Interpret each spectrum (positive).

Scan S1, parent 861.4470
strong (above 20% of base peak): 70.0652 [C4H8N+] 861.4455 [C39H61N10O12+ (precursor)]
medium (5-20%): 84.0807 [C5H10N+] 98.0600 [C5H8NO+] 115.0868 [C5H11N2O+] 129.1023 [C6H13N2O+] 141.1021 [C7H13N2O+] 169.0970 [C8H13N2O2+] 199.1076 [C9H15N2O3+] 226.1183 [C10H16N3O3+] 227.1025 [C10H15N2O4+] 509.2737 818.4428 [C38H60N9O11+ loss of HNCO] 844.4216 [C39H58N9O12+ loss of NH3]
weak (below 5%): 84.0443 102.0548 126.0550 195.1126 310.1765 341.1816 438.2354
Interpretation: Ion C39H61N10O12+, likely [M+H]+ of C39H60N10O12; structure open. Estimated probability 0.96. Elutes at 187 s.

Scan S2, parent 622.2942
strong (above 20% of base peak): 70.0651 [C4H8N+] 622.2934 [C26H40N9O9+ (precursor)]
medium (5-20%): 84.0444 [C4H6NO+] 95.0603 [C5H7N2+] 102.0550 [C4H8NO2+] 112.0870 [C5H10N3+] 115.0866 [C5H11N2O+] 120.0809 [C8H10N+] 127.0502 [C5H7N2O2+] 155.0450 [C6H7N2O3+] 172.0717 [C6H10N3O3+] 175.1192 [C6H15N4O2+] 475.2255 [C17H31N8O8+]
weak (below 5%): 70.0287 [C3H4NO+] 85.0396 [C3H5N2O+] 87.0553 [C3H7N2O+] 88.0392 [C3H6NO2+] 113.0709 [C5H9N2O+] 115.0503 [C4H7N2O2+] 116.0706 [C5H10NO2+] 129.0659 [C5H9N2O2+] 158.0922 [C6H12N3O2+] 226.0827 251.1141 [C11H15N4O3+] 284.0876 305.1608 322.1873 348.1299
Interpretation: Ion C26H40N9O9+, likely [M+H]+ of C26H39N9O9; structure open. Likely class: Carboxylic acids and derivatives. Estimated probability 0.99. Elutes at 177 s.
Possible structures for C26H39N9O9 [M+H]+ (probability): 0.21 N=C(N)NCCCC(NC(=O)C(CCC(=O)O)NC(=O)C(CC(N)=O)NC(=O)CN)C(=O)NC(Cc1ccccc1)C(=O)O (in silico); 0.79 something else

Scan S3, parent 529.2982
strong (above 20% of base peak): 84.0807 [C5H10N+] 129.1022 [C6H13N2O+] 414.2339 [C18H32N5O6+]
medium (5-20%): 70.0651 [C4H8N+] 84.0443 [C4H6NO+] 102.0549 [C4H8NO2+] 141.0658 [C6H9N2O2+] 315.1659 [C13H23N4O5+] 396.2236 [C18H30N5O5+] 529.2983 [C23H41N6O8+ (precursor)]
weak (below 5%): 56.0497 72.0808 [C4H10N+] 101.1072 116.0705 [C5H10NO2+] 159.0763 [C6H11N2O3+] 183.1491 187.0711 210.1603 215.1390 240.1333 297.1549 386.2383
Interpretation: Ion C23H41N6O8+, likely [M+H]+ of C23H40N6O8; structure open. Estimated probability 0.99. Elutes at 180 s.
Possible structures for C23H40N6O8 [M+H]+ (probability): 0.15 CC(C)C(NC(=O)C(CCCCN)NC(=O)C(CCC(=O)O)NC(=O)CN)C(=O)N1CCCC1C(=O)O (in silico); 0.85 something else

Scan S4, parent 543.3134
strong (above 20% of base peak): 70.0652 [C4H8N+] 84.0808 [C5H10N+] 129.1023 [C6H13N2O+] 543.3184 [C24H43N6O8+ (precursor)]
medium (5-20%): 84.0444 [C4H6NO+] 186.1238 [C8H16N3O2+] 229.1544 [C11H21N2O3+] 297.1552 315.1658 [C13H23N4O5+] 525.3028 [C24H41N6O7+ loss of H2O]
weak (below 5%): 86.0963 120.0807 [C8H10N+] 177.1032
Interpretation: Ion C24H43N6O8+, likely [M+H]+ of C24H42N6O8; structure open. Estimated probability 0.99. Elutes at 174 s.
Possible structures for C24H42N6O8 [M+H]+ (probability): 0.09 CC(C)CC(NC(=O)C1CCCN1C(=O)C(CCCCN)NC(=O)CNC(=O)C(N)CCC(=O)O)C(=O)O (in silico); 0.03 CCC(C)C(NC(=O)C1CCCN1C(=O)C(CCCCN)NC(=O)CNC(=O)C(N)CCC(=O)O)C(=O)O (in silico); 0.88 something else

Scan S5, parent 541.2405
strong (above 20% of base peak): 120.0808 [C8H10N+] 177.1022 [C10H13N2O+] 205.0971 [C11H13N2O2+]
medium (5-20%): 70.0652 [C4H8N+] 76.0392 [C2H6NO2+] 110.0714 [C5H8N3+] 133.0606 [C4H9N2O3+] 262.1175 [C13H16N3O3+] 319.1386 [C15H19N4O4+] 337.1500 [C15H21N4O5+]
weak (below 5%): 84.0806 146.0598
Interpretation: Ion C26H33N6O7+, likely [M+H]+ of C26H32N6O7; structure open. Likely class: Polypeptides. Estimated probability 0.97. Elutes at 173 s.
Possible structures for C26H32N6O7 [M+H]+ (probability): 0.16 NCC(=O)NC(Cc1ccccc1)C(=O)NCC(=O)NC(Cc1ccccc1)C(=O)NCC(=O)NCC(=O)O (in silico); 0.03 NC(Cc1ccccc1)C(=O)NCC(=O)NCC(=O)NC(Cc1ccccc1)C(=O)NCC(=O)NCC(=O)O (in silico); 0.03 NCC(=O)NC(Cc1ccccc1)C(=O)NCC(=O)NCC(=O)NC(Cc1ccccc1)C(=O)NCC(=O)O (in silico); 0.78 something else

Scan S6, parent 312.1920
strong (above 20% of base peak): 70.0651 [C4H8N+] 215.1389 [C10H19N2O3+ loss of C5H7NO] 312.1914 [C15H26N3O4+ (precursor)]
weak (below 5%): 98.0600 [C5H8NO+] 126.0550
Interpretation: Ion C15H26N3O4+, likely [M+H]+ of C15H25N3O4; structure open. Likely class: Polypeptides. Estimated probability 0.99. Elutes at 184 s.
Possible structures for C15H25N3O4 [M+H]+ (probability): 0.39 Pro-Pro-Val, CC(C)C(NC(=O)C1CCCN1C(=O)C1CCCN1)C(=O)O; 0.11 Val-pro-pro, CC(C)C(N)C(=O)N1CCCC1C(=O)N1CCCC1C(=O)O; 0.07 Pro-Val-Pro, CC(C)C(NC(=O)C1CCCN1)C(=O)N1CCCC1C(=O)O; 0.43 something else

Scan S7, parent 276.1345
strong (above 20% of base peak): 130.0652 [C9H8N+] 132.0809 [C9H10N+] 144.0809 [C10H10N+] 159.0917 [C10H11N2+] 170.0600 [C11H8NO+] 259.1075 [C14H15N2O3+ loss of NH3]
medium (5-20%): 85.0284 [C4H5O2+] 88.0392 [C3H6NO2+] 142.0652 [C10H8N+] 276.1346 [C14H18N3O3+ (precursor)]
weak (below 5%): 99.0554 115.0543 117.0573 160.0758 [C10H10NO+]
Interpretation: Composition C14H18N3O3+; not identified further. Likely class: Carboxylic acids and derivatives. May be an in-source fragment. Estimated probability 1.00. Elutes at 191 s.

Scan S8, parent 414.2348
strong (above 20% of base peak): 70.0651 [C4H8N+] 84.0807 [C5H10N+] 116.0706 [C5H10NO2+] 126.0914 [C7H12NO+] 228.1341 [C10H18N3O3+] 299.1711 [C13H23N4O4+]
medium (5-20%): 129.1021 [C6H13N2O+] 187.1077 [C8H15N2O3+] 211.1072 [C10H15N2O3+]
weak (below 5%): 56.0498 72.0807 86.0962 110.0714 112.0756 141.1024 [C7H13N2O+] 199.1080 282.1455 286.1763
Interpretation: Ion C18H32N5O6+, likely [M+H]+ of C18H31N5O6; structure open. Likely class: Polypeptides. Estimated probability 1.00. Elutes at 179 s.

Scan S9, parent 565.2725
strong (above 20% of base peak): 70.0651 [C4H8N+] 565.2721 [C24H37N8O8+ (precursor)]
medium (5-20%): 84.0444 [C4H6NO+] 87.0552 [C3H7N2O+] 88.0392 [C3H6NO2+] 95.0604 [C5H7N2+] 102.0549 [C4H8NO2+] 112.0870 [C5H10N3+] 115.0866 [C5H11N2O+] 120.0807 [C8H10N+] 175.1188 [C6H15N4O2+] 216.0979 [C8H14N3O4+] 418.2031 [C15H28N7O7+]
weak (below 5%): 60.0558 70.0287 [C3H4NO+] 84.0808 [C5H10N+] 113.0709 [C5H9N2O+] 116.0704 [C5H10NO2+] 157.0606 [C6H9N2O3+] 158.0926 [C6H12N3O2+] 171.0764 [C7H11N2O3+] 181.0603 [C8H9N2O3+] 199.0710 [C8H11N2O4+] 226.0817 [C9H12N3O4+] 244.0918 [C9H14N3O5+] 305.1601 322.1867 548.2435 [C24H34N7O8+ loss of NH3]
Interpretation: Ion C24H37N8O8+, likely [M+H]+ of C24H36N8O8; structure open. Likely class: Polypeptides. Estimated probability 1.00. Elutes at 176 s.
Possible structures for C24H36N8O8 [M+H]+ (probability): 0.20 N=C(N)NCCCC(NC(=O)C(CCC(=O)O)NC(=O)C(N)CC(N)=O)C(=O)NC(Cc1ccccc1)C(=O)O (in silico); 0.80 something else

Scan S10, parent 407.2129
strong (above 20% of base peak): 60.0445 [C2H6NO+] 70.0651 [C4H8N+] 86.0964 [C5H12N+] 120.0655 [C4H10NO3+] 173.1284 [C8H17N2O2+] 189.0870 [C7H13N2O4+] 201.1233 [C9H17N2O3+] 207.0973 [C7H15N2O5+]
medium (5-20%): 74.0599 [C3H8NO+] 87.0552 [C3H7N2O+] 98.0601 [C5H8NO+] 102.0550 [C4H8NO2+] 128.1070 [C7H14NO+] 130.0499 [C5H8NO3+] 171.0762 [C7H11N2O3+] 213.1232 [C10H17N2O3+] 288.1548 [C12H22N3O5+] 371.1912 [C16H27N4O6+ loss of 2 H2O] 389.2022 [C16H29N4O7+ loss of H2O]
weak (below 5%): 56.0497 70.0287 84.0444 84.0806 116.0706 126.0547 [C6H8NO2+] 160.0604 195.1120 310.1747
Interpretation: Ion C16H31N4O8+, likely [M+H]+ of C16H30N4O8; structure open. Likely class: Polypeptides. Estimated probability 0.96. Elutes at 165 s.
Possible structures for C16H30N4O8 [M+H]+ (probability): 0.12 CC(C)CC(NC(=O)C(N)CO)C(=O)NC(CO)C(=O)NC(C(=O)O)C(C)O (in silico); 0.88 something else

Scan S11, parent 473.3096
strong (above 20% of base peak): 70.0651 [C4H8N+] 72.0807 [C4H10N+] 84.0807 [C5H10N+] 86.0964 [C5H12N+] 129.1022 [C6H13N2O+] 130.0862 [C6H12NO2+] 147.1128 [C6H15N2O2+] 183.1127 [C9H15N2O2+] 200.1392 [C9H18N3O2+] 228.1340 [C10H18N3O3+] 473.3075 [C21H41N6O6+ (precursor)]
medium (5-20%): 84.0445 [C4H6NO+] 87.0552 [C3H7N2O+] 98.0236 [C4H4NO2+] 112.0871 [C5H10N3+] 116.0705 [C5H10NO2+] 127.0869 [C6H11N2O+] 138.0913 [C8H12NO+] 141.1024 [C7H13N2O+] 155.1178 [C8H15N2O+] 173.1283 [C8H17N2O2+] 186.1236 [C8H16N3O2+] 246.1806 [C11H24N3O3+] 327.2044 357.2111 456.2819 [C21H38N5O6+ loss of NH3]
weak (below 5%): 55.0545 [C4H7+] 268.1649 [C13H22N3O3+]
Interpretation: Ion C21H41N6O6+, likely [M+H]+ of C21H40N6O6; structure open. Likely class: Polypeptides. Estimated probability 0.99. Elutes at 165 s.
Possible structures for C21H40N6O6 [M+H]+ (probability): 0.17 CC(C)CC(NC(=O)C(N)CC(N)=O)C(=O)NC(C(=O)NC(CCCCN)C(=O)O)C(C)C (in silico); 0.05 CCC(C)C(NC(=O)C(N)CC(N)=O)C(=O)NC(C(=O)NC(CCCCN)C(=O)O)C(C)C (in silico); 0.78 something else

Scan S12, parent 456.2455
strong (above 20% of base peak): 70.0651 [C4H8N+] 127.0865 [C6H11N2O+] 155.0814 [C7H11N2O2+]
medium (5-20%): 84.0807 [C5H10N+] 110.0714 [C5H8N3+] 169.1331 [C9H17N2O+] 252.1341 [C12H18N3O3+] 302.1703 [C13H24N3O5+] 323.2070 351.2024 [C17H27N4O4+] 456.2436 [C20H34N5O7+ (precursor)]
weak (below 5%): 72.0807 86.0964 129.1022 197.1280
Interpretation: Ion C20H34N5O7+, likely [M+H]+ of C20H33N5O7; structure open. Likely class: Polypeptides. Estimated probability 1.00. Elutes at 186 s.
Possible structures for C20H33N5O7 [M+H]+ (probability): 0.22 CC(C)C(NC(=O)C1CCCN1C(=O)C1CCCN1C(=O)CN)C(=O)NC(CO)C(=O)O (in silico); 0.78 something else

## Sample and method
Organism or sample type: Homo sapiens
MS platform: Q Exactive
Clinical group: cystic fibrosis
Treatment: before Trikafta
Title: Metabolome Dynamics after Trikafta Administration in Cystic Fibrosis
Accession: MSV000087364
